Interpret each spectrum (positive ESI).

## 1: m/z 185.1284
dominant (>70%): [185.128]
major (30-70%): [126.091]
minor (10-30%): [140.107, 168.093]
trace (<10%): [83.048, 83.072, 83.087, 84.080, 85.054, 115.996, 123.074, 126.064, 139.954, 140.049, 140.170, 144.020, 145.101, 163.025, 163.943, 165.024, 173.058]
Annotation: Likely formula C9H16N2O2 ([M+H]+, ion C9H17N2O2+). It comes off at 2.4 min.
Structure candidates for C9H16N2O2 [M+H]+, most likely first: N-methyl-2-(2-oxopyrrolidin-1-yl)butanamide, CCC(C(=O)NC)N1CCCC1=O 0.12 | N-[3-(2-oxopyrrolidin-1-yl)propyl]acetamide, CC(=O)NCCCN1CCCC1=O 0.05 | something else 0.83

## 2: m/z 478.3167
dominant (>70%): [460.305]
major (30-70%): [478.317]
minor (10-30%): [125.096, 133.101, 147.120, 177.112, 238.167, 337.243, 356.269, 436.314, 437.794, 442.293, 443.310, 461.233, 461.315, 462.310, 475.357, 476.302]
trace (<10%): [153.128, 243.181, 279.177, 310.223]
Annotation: Fragments: 460.305 C27H42NO5+, 442.293 C27H40NO4+, 133.101 C10H13+, 125.096 C8H13O+. The ion is C27H44NO6+. It comes off at 4.7 min.
Structure candidates for C27H43NO6 [M+H]+, most likely first: Pingbeimine C, CC1CCC2N(C1)CC1C(C(O)CC3(O)C1CC1C3C(O)C(=O)C3CC(O)CCC31C)C2(C)O 0.15 | CC(C)(O)CCC(O)C(C)(O)C1CC=C2C3=CC(=NO)C4CC(O)C(O)CC4(C)C3CCC21C 0.05 | something else 0.80

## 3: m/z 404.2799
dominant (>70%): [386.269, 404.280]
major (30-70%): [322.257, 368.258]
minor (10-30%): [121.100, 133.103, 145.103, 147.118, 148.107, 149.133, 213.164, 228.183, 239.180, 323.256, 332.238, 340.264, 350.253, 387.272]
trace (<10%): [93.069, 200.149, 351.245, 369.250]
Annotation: The ion is C24H38NO4+. It comes off at 5.0 min.

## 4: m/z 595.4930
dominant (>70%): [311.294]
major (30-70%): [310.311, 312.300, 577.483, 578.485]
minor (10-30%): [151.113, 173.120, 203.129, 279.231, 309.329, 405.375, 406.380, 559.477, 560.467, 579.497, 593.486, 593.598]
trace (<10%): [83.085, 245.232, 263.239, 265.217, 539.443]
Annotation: The ion is C36H67O6+. It comes off at 8.5 min.

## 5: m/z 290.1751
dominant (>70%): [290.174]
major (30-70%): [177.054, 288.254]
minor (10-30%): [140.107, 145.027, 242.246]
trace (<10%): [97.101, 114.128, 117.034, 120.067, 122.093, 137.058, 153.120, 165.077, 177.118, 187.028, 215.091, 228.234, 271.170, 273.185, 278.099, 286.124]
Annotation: Main product ions: 177.054 C10H9O3+, 145.027 C9H5O2+. The ion is C17H24NO3+. It comes off at 4.9 min.

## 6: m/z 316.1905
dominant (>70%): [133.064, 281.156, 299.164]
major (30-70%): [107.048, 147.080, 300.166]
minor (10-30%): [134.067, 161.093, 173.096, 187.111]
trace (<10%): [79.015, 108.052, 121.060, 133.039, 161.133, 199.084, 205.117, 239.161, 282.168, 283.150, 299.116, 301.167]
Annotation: Likely formula C19H22O3 ([M+NH4]+, ion C19H26NO3+). It comes off at 4.8 min.
Structure candidates for C19H22O3 [M+NH4]+, most likely first: 1,7-bis(3-hydroxyphenyl)heptan-3-one, O=C(CCCCc1cccc(O)c1)CCc1cccc(O)c1 0.45 | 1,7-bis(3-hydroxyphenyl)heptan-4-one, O=C(CCCc1cccc(O)c1)CCCc1cccc(O)c1 0.04 | something else 0.51

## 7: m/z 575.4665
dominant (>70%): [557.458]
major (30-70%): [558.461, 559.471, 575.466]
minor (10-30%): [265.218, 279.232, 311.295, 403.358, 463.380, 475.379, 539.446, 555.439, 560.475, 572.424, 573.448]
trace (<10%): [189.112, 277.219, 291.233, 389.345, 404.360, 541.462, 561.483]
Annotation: Tentative composition C36H63O5+. It comes off at 8.5 min.

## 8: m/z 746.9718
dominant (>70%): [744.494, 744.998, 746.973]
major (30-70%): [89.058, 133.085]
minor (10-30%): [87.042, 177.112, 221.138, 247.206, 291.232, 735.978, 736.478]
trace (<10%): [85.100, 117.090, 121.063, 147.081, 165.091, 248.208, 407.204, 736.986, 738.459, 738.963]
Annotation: Unknown. It comes off at 6.3 min.

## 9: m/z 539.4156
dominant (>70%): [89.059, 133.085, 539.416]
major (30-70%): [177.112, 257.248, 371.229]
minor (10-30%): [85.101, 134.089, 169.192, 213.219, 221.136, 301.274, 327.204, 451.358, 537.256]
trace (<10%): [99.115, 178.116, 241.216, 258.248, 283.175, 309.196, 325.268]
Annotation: Likely formula C28H58O9 ([M+H]+, ion C28H59O9+). It comes off at 6.7 min.
Structure candidates for C28H58O9 [M+H]+, most likely first: Octaethylene glycol monododecyl ether, CCCCCCCCCCCCOCCOCCOCCOCCOCCOCCOCCOCCO 0.50 | something else 0.50

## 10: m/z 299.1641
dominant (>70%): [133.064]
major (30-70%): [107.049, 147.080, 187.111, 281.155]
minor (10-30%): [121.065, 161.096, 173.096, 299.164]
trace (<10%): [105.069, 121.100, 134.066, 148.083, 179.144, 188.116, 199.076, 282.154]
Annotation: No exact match. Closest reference: Enterodiol, OCC(Cc1cccc(O)c1)C(CO)Cc1cccc(O)c1 ([M+H-H2O]+ 285.1485), shifted by +14.0157 (+CH2). That gives C19H23O3+. The formula is firmer than the structure. Co-elutes with scan 6, which gives this ion as a fragment: possibly formed in the source. It comes off at 4.8 min.

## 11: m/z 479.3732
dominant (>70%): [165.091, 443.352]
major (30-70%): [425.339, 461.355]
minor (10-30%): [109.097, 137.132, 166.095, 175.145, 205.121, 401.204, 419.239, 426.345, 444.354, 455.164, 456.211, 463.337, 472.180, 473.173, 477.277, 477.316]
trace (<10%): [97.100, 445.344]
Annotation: The ion is C29H51O5+. It comes off at 6.1 min.

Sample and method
Source: Homo sapiens
MS platform: maXis
Study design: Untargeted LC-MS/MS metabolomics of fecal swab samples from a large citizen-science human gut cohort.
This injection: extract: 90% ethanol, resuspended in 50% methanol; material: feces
Study: AmericanGut3K dataset
Repository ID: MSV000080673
